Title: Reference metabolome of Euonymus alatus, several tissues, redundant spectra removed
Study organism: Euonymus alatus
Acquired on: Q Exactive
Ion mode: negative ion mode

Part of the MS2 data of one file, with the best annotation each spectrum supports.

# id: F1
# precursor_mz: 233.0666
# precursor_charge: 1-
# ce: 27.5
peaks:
{59.0138, 100} "C2H3O2- (loss of C7H10O5)"
{71.0138, 68} "C3H3O2- (loss of C6H10O5)"
{72.9932, 12} "C2HO3- (loss of C7H12O4)"
{85.0295, 27} "C4H5O2- (loss of C5H8O5)"
{89.0244, 22} "C3H5O3- (loss of C6H8O4)"
{99.0089, 49} "C4H3O3- (loss of C5H10O4)"
{101.0243, 35} "C4H5O3- (loss of C5H8O4)"
{113.0245, 23} "C5H5O3- (loss of C4H8O4)"
{119.0351, 18} "C4H7O4- (loss of C5H6O3)"
{233.0672, 13} "C9H13O7- precursor"
Interpretation: C9H13O7-; most likely C9H14O7 as [M-H]-. No structure assigned. Estimated probability 0.86.

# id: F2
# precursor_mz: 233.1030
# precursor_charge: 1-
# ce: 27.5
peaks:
{59.0138, 63} "C2H3O2- (loss of C8H14O4)"
{71.0138, 100} "C3H3O2- (loss of C7H14O4)"
{73.0294, 38} "C3H5O2- (loss of C7H12O4)"
{83.0139, 21} "C4H3O2- (loss of C6H14O4)"
{85.0295, 53} "C4H5O2- (loss of C6H12O4)"
{99.0088, 16} "C4H3O3- (loss of C6H14O3)"
{101.0244, 69} "C4H5O3- (loss of C6H12O3)"
{104.0354, 18}
{113.0245, 38} "C5H5O3- (loss of C5H12O3)"
{233.1034, 27} "C10H17O6- precursor"
Interpretation: C10H17O6-; most likely C10H18O6 as [M-H]-. No structure assigned. Estimated probability 0.99.

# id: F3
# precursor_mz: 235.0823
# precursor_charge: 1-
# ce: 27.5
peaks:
{59.0138, 40} "C2H3O2- (loss of C7H12O5)"
{72.9930, 8} "C2HO3- (loss of C7H14O4)"
{73.0295, 9} "C3H5O2- (loss of C6H10O5)"
{87.0087, 7} "C3H3O3- (loss of C6H12O4)"
{117.0558, 100} "C5H9O3- (loss of C4H6O4)"
{144.0455, 12}
{146.0612, 7}
{148.0403, 11}
{172.0979, 5}
{174.0557, 9}
Interpretation: Composition C9H15O7-; not identified further. Estimated probability 0.98.

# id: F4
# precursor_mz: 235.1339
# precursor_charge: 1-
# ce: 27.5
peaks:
{59.0137, 43} "C2H3O2- (loss of C12H16O)"
{61.9883, 31}
{70.0369, 16}
{71.0138, 16} "C3H3O2- (loss of C11H16O)"
{85.0297, 7} "C4H5O2- (loss of C10H14O)"
{101.0245, 8} "C4H5O3- (loss of C10H14)"
{161.1336, 92} "C12H17- (loss of C2H2O3)"
{173.1333, 10} "C13H17- (loss of CH2O3)"
{191.1449, 10} "C13H19O- (loss of CO2)"
{235.1343, 100} "C14H19O3- precursor"
Interpretation: Composition C14H19O3-; not identified further. Estimated probability 0.99.

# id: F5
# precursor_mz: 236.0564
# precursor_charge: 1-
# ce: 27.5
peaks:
{71.0138, 14} "C3H3O2- (loss of C8H7NO3)"
{115.0038, 29} "C4H3O4- (loss of C7H7NO)"
{120.0456, 100} "C7H6NO- (loss of C4H4O4)"
{121.0296, 27} "C7H5O2- (loss of C4H5NO3)"
{148.0769, 10} "C9H10NO- (loss of C2O4)"
{174.0558, 13} "C10H8NO2- (loss of CH2O3)"
{192.0666, 39} "C10H10NO3- (loss of CO2)"
{218.0457, 5} "C11H8NO4- (loss of H2O)"
{236.0564, 46} "C11H10NO5- precursor"
Interpretation: Composition C11H10NO5-; not identified further. Estimated probability 1.00.

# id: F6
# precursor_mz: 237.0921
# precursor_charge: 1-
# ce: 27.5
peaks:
{71.0136, 1}
{91.0553, 26} "C7H7- (loss of C9H6O2)"
{117.0347, 29} "C8H5O- (loss of C8H8O)"
{118.0380, 1}
{119.0503, 6} "C8H7O- (loss of C8H6O)"
{135.0453, 2} "C8H7O2- (loss of C8H6)"
{237.0920, 100} "C16H13O2- precursor"
Interpretation: Composition C16H13O2-; not identified further. Class: Benzene and substituted derivatives. Estimated probability 1.00.

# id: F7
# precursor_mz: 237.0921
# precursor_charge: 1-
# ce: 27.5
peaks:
{59.0137, 2} "C2H3O2- (loss of C14H10)"
{61.9884, 1}
{71.0138, 2} "C3H3O2- (loss of C13H10)"
{73.0295, 1} "C3H5O2- (loss of C13H8)"
{91.0554, 19} "C7H7- (loss of C9H6O2)"
{101.0244, 2}
{117.0347, 29} "C8H5O- (loss of C8H8O)"
{119.0503, 6} "C8H7O- (loss of C8H6O)"
{135.0451, 3} "C8H7O2- (loss of C8H6)"
{237.0920, 100} "C16H13O2- precursor"
Interpretation: Composition C16H13O2-; not identified further. Estimated probability 1.00.

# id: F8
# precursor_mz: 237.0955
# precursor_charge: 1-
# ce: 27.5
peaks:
{98.9910, 27} "C4H3OS- (loss of C9H14O)"
{121.0658, 10} "C8H9O- (loss of C5H8OS)"
{137.0972, 27} "C9H13O- (loss of C4H4OS)"
{161.0972, 8} "C11H13O- (loss of C2H4OS)"
{187.0763, 4}
{203.1077, 100} "C13H15O2- (loss of H2S)"
{204.1112, 5}
{237.0949, 25} "C13H17O2S- precursor"
Interpretation: Best formula C13H18O2S as [M-H]-; not identified further.

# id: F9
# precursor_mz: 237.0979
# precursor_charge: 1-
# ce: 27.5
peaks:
{59.0138, 87} "C2H3O2- (loss of C7H14O5)"
{71.0138, 100} "C3H3O2- (loss of C6H14O5)"
{73.0294, 35} "C3H5O2- (loss of C6H12O5)"
{83.0138, 20} "C4H3O2- (loss of C5H14O5)"
{85.0295, 54} "C4H5O2- (loss of C5H12O5)"
{99.0088, 15} "C4H3O3- (loss of C5H14O4)"
{101.0244, 100} "C4H5O3- (loss of C5H12O4)"
{113.0245, 39} "C5H5O3- (loss of C4H12O4)"
{161.0454, 35} "C6H9O5- (loss of C3H8O2)"
{237.0981, 22} "C9H17O7- precursor"
Interpretation: Composition C9H17O7-; not identified further. Class: Organooxygen compounds. Estimated probability 1.00.

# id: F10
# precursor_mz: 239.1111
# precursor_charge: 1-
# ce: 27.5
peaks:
{59.0137, 2} "C2H3O2- (loss of C11H16S)"
{63.9623, 1}
{73.0117, 6} "C3H5S- (loss of C10H14O2)"
{97.0661, 2} "C6H9O- (loss of C7H10OS)"
{98.9908, 1} "C4H3OS- (loss of C9H16O)"
{161.0974, 2} "C11H13O- (loss of C2H6OS)"
{179.0564, 2}
{187.1127, 1} "C13H15O- (loss of H4OS)"
{205.1229, 2}
{239.1111, 100} "C13H19O2S- precursor"
Interpretation: C13H19O2S-; most likely C13H20O2S as [M-H]-. No structure assigned. Estimated probability 0.99.

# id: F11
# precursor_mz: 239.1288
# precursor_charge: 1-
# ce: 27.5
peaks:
{121.0659, 8} "C8H9O- (loss of C5H10O3)"
{137.0972, 100} "C9H13O- (loss of C4H6O3)"
{138.1007, 4}
{239.1293, 98} "C13H19O4- precursor"
Interpretation: Composition C13H19O4-; not identified further. Estimated probability 1.00.

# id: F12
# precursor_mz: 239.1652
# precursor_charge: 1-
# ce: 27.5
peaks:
{71.0138, 12} "C3H3O2- (loss of C11H20O)"
{72.0216, 27}
{83.0502, 14} "C5H7O- (loss of C9H16O2)"
{87.0451, 25} "C4H7O2- (loss of C10H16O)"
{98.0374, 11}
{165.1283, 18} "C11H17O- (loss of C3H6O2)"
{167.1442, 13} "C11H19O- (loss of C3H4O2)"
{197.1545, 25} "C12H21O2- (loss of C2H2O)"
{221.1547, 8} "C14H21O2- (loss of H2O)"
{239.1651, 100} "C14H23O3- precursor"
Interpretation: Composition C14H23O3-; not identified further. Estimated probability 1.00.

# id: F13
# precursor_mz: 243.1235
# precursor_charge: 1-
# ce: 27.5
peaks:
{97.0294, 7} "C5H5O2- (loss of C7H14O3)"
{99.0088, 26} "C4H3O3- (*C(=O)CCC(=O)O)"
{125.0974, 7} "C8H13O- (loss of C4H6O4)"
{163.1129, 9} "C11H15O- (loss of CH4O4)"
{181.1232, 31} "C11H17O2- (loss of CH2O3)"
{199.1339, 24} "C11H19O3- (loss of CO2)"
{201.1131, 7} "C10H17O4- (loss of C2H2O)"
{207.1026, 57} "C12H15O3- (loss of 2 H2O)"
{225.1130, 99} "C12H17O4- (loss of H2O)"
{243.1235, 100} "C12H19O5- precursor"
Interpretation: 4-Oxododecanedioic acid, C12H20O5, [M-H]-, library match (level 2). SMILES O=C(O)CCCCCCCC(=O)CCC(=O)O

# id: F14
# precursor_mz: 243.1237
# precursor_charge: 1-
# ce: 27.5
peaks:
{99.0088, 5} "C4H3O3- (loss of C8H16O2)"
{125.0972, 2} "C8H13O- (loss of C4H6O4)"
{163.1128, 3} "C11H15O- (loss of CH4O4)"
{181.1235, 17} "C11H17O2- (loss of CH2O3)"
{197.1179, 3} "C11H17O3- (loss of CH2O2)"
{199.1339, 52} "C11H19O3- (loss of CO2)"
{200.1377, 3}
{207.1023, 12} "C12H15O3- (loss of 2 H2O)"
{225.1131, 24} "C12H17O4- (loss of H2O)"
{243.1236, 100} "C12H19O5- precursor"
Interpretation: Tentative: 4-Oxododecanedioic acid (C12H20O5, [M-H]-), O=C(O)CCCCCCCC(=O)CCC(=O)O, or a close isomer. Lipid shorthand: FA 12:2;O3.

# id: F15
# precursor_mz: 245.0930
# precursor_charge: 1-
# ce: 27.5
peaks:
{58.0297, 25} "C2H4NO- (loss of C11H9NO2)"
{70.0298, 17} "C3H4NO- (loss of C10H9NO2)"
{74.0247, 96} "C2H4NO2- glycinate"
{98.0248, 22} "C4H4NO2- (loss of C9H9NO)"
{116.0355, 32} "C4H6NO3- (*C(NC(C)=O)C(=O)O)"
{116.0505, 29} "C8H6N- (*c1c[nH]c2ccccc12)"
{142.0662, 7} "C10H8N- (loss of C3H5NO3)"
{201.1035, 9} "C12H13N2O- (loss of CO2)"
{203.0826, 100} "C11H11N2O2- (loss of C2H2O)"
{245.0930, 100} "C13H13N2O3- precursor"
Interpretation: N-Acetyltryptophan, C13H14N2O3, [M-H]-, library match (level 2). SMILES C(=O)(O)C(Cc1c[nH]c2ccccc12)NC(C)=O

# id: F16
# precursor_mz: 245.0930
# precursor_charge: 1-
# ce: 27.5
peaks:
{58.0297, 26} "C2H4NO- (loss of C11H9NO2)"
{70.0298, 15} "C3H4NO- (loss of C10H9NO2)"
{74.0247, 100} "C2H4NO2- glycinate"
{98.0248, 26} "C4H4NO2- (loss of C9H9NO)"
{116.0353, 32} "C4H6NO3- (*C(NC(C)=O)C(=O)O)"
{116.0505, 35} "C8H6N- (*c1c[nH]c2ccccc12)"
{142.0659, 8} "C10H8N- (loss of C3H5NO3)"
{201.1031, 9} "C12H13N2O- (loss of CO2)"
{203.0826, 88} "C11H11N2O2- (loss of C2H2O)"
{245.0929, 75} "C13H13N2O3- precursor"
Interpretation: Level 2: N-Acetyltryptophan | C13H14N2O3 | [M-H]- | CC(=O)NC(Cc1c[nH]c2ccccc12)C(=O)O

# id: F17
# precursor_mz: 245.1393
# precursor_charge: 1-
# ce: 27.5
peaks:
{59.0138, 45} "C2H3O2- (loss of C10H18O3)"
{74.0248, 6}
{142.0663, 28}
{157.1234, 18} "C9H17O2- (loss of C3H4O3)"
{185.1182, 14} "C10H17O3- (loss of C2H4O2)"
{186.0558, 7}
{203.0849, 5}
{203.1287, 100} "C10H19O4- (loss of C2H2O)"
{204.0664, 13}
{204.1318, 4}
Interpretation: Composition C12H21O5-; not identified further. Estimated probability 1.00.

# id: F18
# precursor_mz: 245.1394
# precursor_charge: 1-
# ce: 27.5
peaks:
{59.0138, 45} "C2H3O2- (loss of C10H18O3)"
{127.1129, 4} "C8H15O- (loss of C4H6O4)"
{157.1234, 20} "C9H17O2- (loss of C3H4O3)"
{185.1184, 16} "C10H17O3- (loss of C2H4O2)"
{203.1288, 100} "C10H19O4- (loss of C2H2O)"
{204.1326, 5}
{245.1396, 4} "C12H21O5- precursor"
Interpretation: Composition C12H21O5-; not identified further. Estimated probability 1.00.

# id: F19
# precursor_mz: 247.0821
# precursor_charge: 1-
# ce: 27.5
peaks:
{59.0138, 76} "C2H3O2- (loss of C8H12O5)"
{71.0503, 4} "C4H7O- (loss of C6H8O6)"
{87.0453, 4}
{99.0452, 12} "C5H7O2- (loss of C5H8O5)"
{99.0816, 4}
{103.0040, 11} "C3H3O4- (loss of C7H12O3)"
{115.0402, 9} "C5H7O3- (loss of C5H8O4)"
{117.0554, 7} "C5H9O3- (loss of C5H6O4)"
{143.0715, 5} "C7H11O3- (loss of C3H4O4)"
{161.0819, 100} "C7H13O4- (loss of C3H2O3)"
Interpretation: C10H15O7-; most likely C10H16O7 as [M-H]-. No structure assigned. Estimated probability 0.99.

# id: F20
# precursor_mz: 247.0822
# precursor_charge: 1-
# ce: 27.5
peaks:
{59.0138, 79} "C2H3O2- (loss of C8H12O5)"
{71.0139, 5} "C3H3O2- (loss of C7H12O5)"
{85.0290, 3}
{99.0452, 11} "C5H7O2- (loss of C5H8O5)"
{99.0816, 4}
{103.0037, 10} "C3H3O4- (loss of C7H12O3)"
{115.0400, 8} "C5H7O3- (loss of C5H8O4)"
{117.0556, 8} "C5H9O3- (loss of C5H6O4)"
{143.0714, 4}
{161.0820, 100} "C7H13O4- (loss of C3H2O3)"
Interpretation: C10H15O7-; most likely C10H16O7 as [M-H]-. No structure assigned. Estimated probability 0.99.
